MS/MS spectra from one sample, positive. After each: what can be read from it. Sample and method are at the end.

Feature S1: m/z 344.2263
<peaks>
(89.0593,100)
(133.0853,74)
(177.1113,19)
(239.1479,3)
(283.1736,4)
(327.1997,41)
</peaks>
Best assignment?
Best structure, with high confidence: heptaethylene glycol, OCCOCCOCCOCCOCCOCCOCCO (C14H30O8, [M+NH4]+). Likely class: Organooxygen compounds. RT = 3.3 min.
Assigned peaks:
- m/z 327.1997 C14H31O8+
- m/z 177.1113 C8H17O4+ (piece *CCOCCOCCOCCO)
- m/z 133.0853 C6H13O3+ (piece *CCOCCOCCO)
- m/z 89.0593 C4H9O2+ (piece *CCOCCO)
Structure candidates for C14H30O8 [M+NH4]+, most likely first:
- 0.96 heptaethylene glycol, OCCOCCOCCOCCOCCOCCOCCO
- 0.04 not listed

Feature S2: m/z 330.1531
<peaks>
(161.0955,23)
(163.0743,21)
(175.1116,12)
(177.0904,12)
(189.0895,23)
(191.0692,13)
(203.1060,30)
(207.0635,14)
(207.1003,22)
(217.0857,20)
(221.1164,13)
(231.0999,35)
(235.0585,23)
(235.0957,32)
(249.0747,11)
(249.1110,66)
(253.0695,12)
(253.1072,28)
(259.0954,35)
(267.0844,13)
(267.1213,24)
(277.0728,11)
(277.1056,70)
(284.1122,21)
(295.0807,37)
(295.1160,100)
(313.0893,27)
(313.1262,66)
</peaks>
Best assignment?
The ion is C15H24NO7+. RT = 3.3 min.
Assigned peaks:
- m/z 313.1262 C15H21O7+
- m/z 295.1160 C15H19O6+
- m/z 284.1122 C13H18NO6+
- m/z 277.1056 C15H17O5+
- m/z 267.1213 C14H19O5+
- m/z 267.0844 C13H15O6+
- m/z 259.0954 C15H15O4+
- m/z 253.0695 C12H13O6+
- m/z 249.1110 C14H17O4+
- m/z 249.0747 C13H13O5+
- m/z 235.0957 C13H15O4+
- m/z 235.0585 C12H11O5+
- m/z 231.0999 C14H15O3+
- m/z 221.1164 C13H17O3+
- m/z 217.0857 C13H13O3+
- m/z 207.1003 C12H15O3+
- m/z 203.1060 C13H15O2+
- m/z 189.0895 C12H13O2+
- m/z 177.0904 C11H13O2+
- m/z 175.1116 C12H15O+
- m/z 163.0743 C10H11O2+
- m/z 161.0955 C11H13O+

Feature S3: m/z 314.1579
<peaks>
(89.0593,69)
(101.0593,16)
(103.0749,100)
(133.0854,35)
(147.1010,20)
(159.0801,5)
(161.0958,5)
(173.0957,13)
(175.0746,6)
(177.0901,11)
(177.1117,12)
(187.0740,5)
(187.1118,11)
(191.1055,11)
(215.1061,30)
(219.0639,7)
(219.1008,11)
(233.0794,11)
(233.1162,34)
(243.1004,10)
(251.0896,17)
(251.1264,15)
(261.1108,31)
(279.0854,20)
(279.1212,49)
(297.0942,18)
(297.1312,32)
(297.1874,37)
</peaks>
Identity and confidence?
Likely formula C15H20O6 ([M+NH4]+, ion C15H24NO6+). RT = 3.5 min.
Assigned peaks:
- m/z 297.1312 C15H21O6+
- m/z 279.1212 C15H19O5+
- m/z 261.1108 C15H17O4+
- m/z 251.1264 C14H19O4+
- m/z 251.0896 C13H15O5+
- m/z 243.1004 C15H15O3+
- m/z 233.1162 C14H17O3+
- m/z 233.0794 C13H13O4+
- m/z 219.1008 C13H15O3+
- m/z 219.0639 C12H11O4+
- m/z 215.1061 C14H15O2+
- m/z 191.1055 C12H15O2+
- m/z 187.1118 C13H15O+
- m/z 187.0740 C12H11O2+
- m/z 177.1117 C8H17O4+
- m/z 177.0901 C11H13O2+
- m/z 173.0957 C12H13O+
- m/z 161.0958 C11H13O+
- m/z 159.0801 C11H11O+
- m/z 147.1010 C7H15O3+
- m/z 133.0854 C6H13O3+
- m/z 103.0749 C5H11O2+
- m/z 101.0593 C5H9O2+
- m/z 89.0593 C4H9O2+

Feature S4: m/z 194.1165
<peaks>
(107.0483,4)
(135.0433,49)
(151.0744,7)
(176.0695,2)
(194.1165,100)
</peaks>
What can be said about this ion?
The ion is C11H16NO2+. RT = 3.5 min.
Assigned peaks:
- m/z 194.1165 C11H16NO2+ (precursor)
- m/z 151.0744 C9H11O2+
- m/z 135.0433 C8H7O2+
- m/z 107.0483 C7H7O+

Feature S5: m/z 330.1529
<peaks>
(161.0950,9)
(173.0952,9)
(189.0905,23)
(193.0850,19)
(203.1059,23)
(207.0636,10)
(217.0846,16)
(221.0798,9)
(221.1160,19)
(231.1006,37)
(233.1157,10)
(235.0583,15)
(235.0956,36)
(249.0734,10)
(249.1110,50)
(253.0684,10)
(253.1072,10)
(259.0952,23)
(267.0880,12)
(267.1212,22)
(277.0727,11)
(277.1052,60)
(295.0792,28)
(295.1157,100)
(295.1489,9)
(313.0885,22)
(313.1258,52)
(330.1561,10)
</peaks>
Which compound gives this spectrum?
Likely formula C15H20O7 ([M+NH4]+, ion C15H24NO7+). RT = 3.5 min.
Assigned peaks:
- m/z 330.1561 C15H24NO7+ (precursor)
- m/z 313.1258 C15H21O7+
- m/z 295.1157 C15H19O6+
- m/z 277.1052 C15H17O5+
- m/z 267.1212 C14H19O5+
- m/z 259.0952 C15H15O4+
- m/z 249.1110 C14H17O4+
- m/z 235.0956 C13H15O4+
- m/z 235.0583 C12H11O5+
- m/z 233.1157 C14H17O3+
- m/z 231.1006 C14H15O3+
- m/z 221.1160 C13H17O3+
- m/z 221.0798 C12H13O4+
- m/z 217.0846 C13H13O3+
- m/z 203.1059 C13H15O2+
- m/z 193.0850 C11H13O3+
- m/z 189.0905 C12H13O2+
- m/z 173.0952 C12H13O+
- m/z 161.0950 C11H13O+

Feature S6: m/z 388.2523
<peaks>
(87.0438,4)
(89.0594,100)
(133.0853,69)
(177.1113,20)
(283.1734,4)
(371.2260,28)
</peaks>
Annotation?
Best structure, with high confidence: Octaethylene glycol, OCCOCCOCCOCCOCCOCCOCCOCCO (C16H34O9, [M+NH4]+). Likely class: Organooxygen compounds. RT = 3.5 min.
Assigned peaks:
- m/z 371.2260 C16H35O9+
- m/z 283.1734 C12H27O7+ (piece *OCCOCCOCCOCCOCCOCCO)
- m/z 177.1113 C8H17O4+ (piece *CCOCCOCCOCCO)
- m/z 133.0853 C6H13O3+ (piece *CCOCCOCCO)
- m/z 89.0594 C4H9O2+ (piece *CCOCCO)
- m/z 87.0438 C4H7O2+
Structure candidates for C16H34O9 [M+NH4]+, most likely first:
- 0.91 Octaethylene glycol, OCCOCCOCCOCCOCCOCCOCCOCCO
- 0.09 not listed

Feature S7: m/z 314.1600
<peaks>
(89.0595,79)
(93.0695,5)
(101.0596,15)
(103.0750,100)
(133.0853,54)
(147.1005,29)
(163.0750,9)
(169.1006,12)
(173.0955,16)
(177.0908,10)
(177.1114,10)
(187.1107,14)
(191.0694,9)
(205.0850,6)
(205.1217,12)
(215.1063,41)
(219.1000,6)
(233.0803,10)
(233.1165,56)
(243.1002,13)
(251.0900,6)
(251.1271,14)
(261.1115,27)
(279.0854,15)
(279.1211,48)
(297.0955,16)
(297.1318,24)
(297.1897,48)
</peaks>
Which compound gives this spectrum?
Likely formula C15H20O6 ([M+NH4]+, ion C15H24NO6+). RT = 3.6 min.
Assigned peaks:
- m/z 297.1318 C15H21O6+
- m/z 279.1211 C15H19O5+
- m/z 261.1115 C15H17O4+
- m/z 251.1271 C14H19O4+
- m/z 251.0900 C13H15O5+
- m/z 243.1002 C15H15O3+
- m/z 233.1165 C14H17O3+
- m/z 233.0803 C13H13O4+
- m/z 219.1000 C13H15O3+
- m/z 215.1063 C14H15O2+
- m/z 205.1217 C13H17O2+
- m/z 205.0850 C12H13O3+
- m/z 187.1107 C13H15O+
- m/z 177.1114 C8H17O4+
- m/z 177.0908 C11H13O2+
- m/z 173.0955 C12H13O+
- m/z 169.1006 C13H13+
- m/z 163.0750 C10H11O2+
- m/z 147.1005 C7H15O3+
- m/z 133.0853 C6H13O3+
- m/z 103.0750 C5H11O2+
- m/z 101.0596 C5H9O2+
- m/z 93.0695 C7H9+
- m/z 89.0595 C4H9O2+

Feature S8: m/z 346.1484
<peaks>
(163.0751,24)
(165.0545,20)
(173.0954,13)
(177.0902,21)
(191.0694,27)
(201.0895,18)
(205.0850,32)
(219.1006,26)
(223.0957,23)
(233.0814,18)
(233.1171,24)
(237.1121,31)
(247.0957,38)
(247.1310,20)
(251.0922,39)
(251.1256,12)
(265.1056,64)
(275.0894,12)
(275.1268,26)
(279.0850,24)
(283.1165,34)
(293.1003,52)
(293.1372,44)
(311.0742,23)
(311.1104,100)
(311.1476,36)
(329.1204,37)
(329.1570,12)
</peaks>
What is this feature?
Likely formula C15H20O8 ([M+NH4]+, ion C15H24NO8+). RT = 3.7 min.
Assigned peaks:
- m/z 329.1204 C15H21O8+
- m/z 311.1104 C15H19O7+
- m/z 293.1003 C15H17O6+
- m/z 283.1165 C14H19O6+
- m/z 279.0850 C14H15O6+
- m/z 275.0894 C15H15O5+
- m/z 265.1056 C14H17O5+
- m/z 247.0957 C14H15O4+
- m/z 237.1121 C13H17O4+
- m/z 233.1171 C14H17O3+
- m/z 223.0957 C12H15O4+
- m/z 219.1006 C13H15O3+
- m/z 205.0850 C12H13O3+
- m/z 201.0895 C13H13O2+
- m/z 177.0902 C11H13O2+
- m/z 173.0954 C12H13O+
- m/z 165.0545 C9H9O3+
- m/z 163.0751 C10H11O2+

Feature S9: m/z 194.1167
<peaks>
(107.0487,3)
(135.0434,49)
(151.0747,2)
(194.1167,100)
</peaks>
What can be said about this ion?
The ion is C11H16NO2+. RT = 3.7 min.
Assigned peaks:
- m/z 194.1167 C11H16NO2+ (precursor)
- m/z 151.0747 C9H11O2+
- m/z 135.0434 C8H7O2+
- m/z 107.0487 C7H7O+

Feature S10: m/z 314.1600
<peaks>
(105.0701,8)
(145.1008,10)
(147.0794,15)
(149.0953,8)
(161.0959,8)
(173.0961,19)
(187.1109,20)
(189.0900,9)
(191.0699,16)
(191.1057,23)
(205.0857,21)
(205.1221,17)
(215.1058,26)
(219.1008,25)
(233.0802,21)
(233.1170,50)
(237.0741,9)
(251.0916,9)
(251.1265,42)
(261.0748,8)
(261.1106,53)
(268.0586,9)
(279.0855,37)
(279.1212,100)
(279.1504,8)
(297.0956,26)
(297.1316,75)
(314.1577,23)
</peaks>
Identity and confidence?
Likely formula C15H20O6 ([M+NH4]+, ion C15H24NO6+). RT = 3.7 min.
Assigned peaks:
- m/z 314.1577 C15H24NO6+ (precursor)
- m/z 297.1316 C15H21O6+
- m/z 279.1212 C15H19O5+
- m/z 261.1106 C15H17O4+
- m/z 251.1265 C14H19O4+
- m/z 237.0741 C12H13O5+
- m/z 233.1170 C14H17O3+
- m/z 233.0802 C13H13O4+
- m/z 219.1008 C13H15O3+
- m/z 215.1058 C14H15O2+
- m/z 205.1221 C13H17O2+
- m/z 205.0857 C12H13O3+
- m/z 191.1057 C12H15O2+
- m/z 189.0900 C12H13O2+
- m/z 187.1109 C13H15O+
- m/z 173.0961 C12H13O+
- m/z 161.0959 C11H13O+
- m/z 149.0953 C10H13O+
- m/z 147.0794 C10H11O+
- m/z 145.1008 C11H13+
- m/z 105.0701 C8H9+

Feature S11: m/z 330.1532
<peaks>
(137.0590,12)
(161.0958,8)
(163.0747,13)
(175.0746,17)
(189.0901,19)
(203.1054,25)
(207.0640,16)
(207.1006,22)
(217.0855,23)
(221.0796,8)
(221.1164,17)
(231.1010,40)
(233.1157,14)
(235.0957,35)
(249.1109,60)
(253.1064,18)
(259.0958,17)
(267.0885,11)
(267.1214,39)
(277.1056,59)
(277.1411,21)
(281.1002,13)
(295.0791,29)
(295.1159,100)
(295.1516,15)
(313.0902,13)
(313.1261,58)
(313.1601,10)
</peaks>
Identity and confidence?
Likely formula C15H20O7 ([M+NH4]+, ion C15H24NO7+). RT = 3.8 min.
Assigned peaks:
- m/z 313.1261 C15H21O7+
- m/z 295.1159 C15H19O6+
- m/z 281.1002 C14H17O6+
- m/z 277.1056 C15H17O5+
- m/z 267.1214 C14H19O5+
- m/z 259.0958 C15H15O4+
- m/z 253.1064 C13H17O5+
- m/z 249.1109 C14H17O4+
- m/z 235.0957 C13H15O4+
- m/z 233.1157 C14H17O3+
- m/z 231.1010 C14H15O3+
- m/z 221.1164 C13H17O3+
- m/z 221.0796 C12H13O4+
- m/z 217.0855 C13H13O3+
- m/z 207.1006 C12H15O3+
- m/z 203.1054 C13H15O2+
- m/z 189.0901 C12H13O2+
- m/z 175.0746 C11H11O2+
- m/z 163.0747 C10H11O2+
- m/z 161.0958 C11H13O+
- m/z 137.0590 C8H9O2+

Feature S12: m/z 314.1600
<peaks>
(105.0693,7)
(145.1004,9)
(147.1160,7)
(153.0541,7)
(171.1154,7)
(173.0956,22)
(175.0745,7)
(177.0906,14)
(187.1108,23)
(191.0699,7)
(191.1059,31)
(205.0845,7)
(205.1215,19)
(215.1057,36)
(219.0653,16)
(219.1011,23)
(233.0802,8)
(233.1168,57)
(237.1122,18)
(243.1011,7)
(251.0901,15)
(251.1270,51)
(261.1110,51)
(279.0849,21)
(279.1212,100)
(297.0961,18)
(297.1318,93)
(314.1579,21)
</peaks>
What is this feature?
Likely formula C15H20O6 ([M+NH4]+, ion C15H24NO6+). RT = 3.9 min.
Assigned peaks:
- m/z 314.1579 C15H24NO6+ (precursor)
- m/z 297.1318 C15H21O6+
- m/z 279.1212 C15H19O5+
- m/z 261.1110 C15H17O4+
- m/z 251.1270 C14H19O4+
- m/z 251.0901 C13H15O5+
- m/z 243.1011 C15H15O3+
- m/z 233.1168 C14H17O3+
- m/z 233.0802 C13H13O4+
- m/z 219.1011 C13H15O3+
- m/z 215.1057 C14H15O2+
- m/z 205.1215 C13H17O2+
- m/z 205.0845 C12H13O3+
- m/z 191.1059 C12H15O2+
- m/z 187.1108 C13H15O+
- m/z 177.0906 C11H13O2+
- m/z 173.0956 C12H13O+
- m/z 171.1154 C13H15+
- m/z 153.0541 C8H9O3+
- m/z 147.1160 C11H15+
- m/z 145.1004 C11H13+
- m/z 105.0693 C8H9+

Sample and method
Source given for the study: environmental samples
Instrument: Q Exactive
Extract: solid phase extraction (PPL), methanol
Material: soil dissolved organic matter
Method: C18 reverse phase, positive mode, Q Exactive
Setting: Amazon rain-forest soil
Study: Soil DOM
Repository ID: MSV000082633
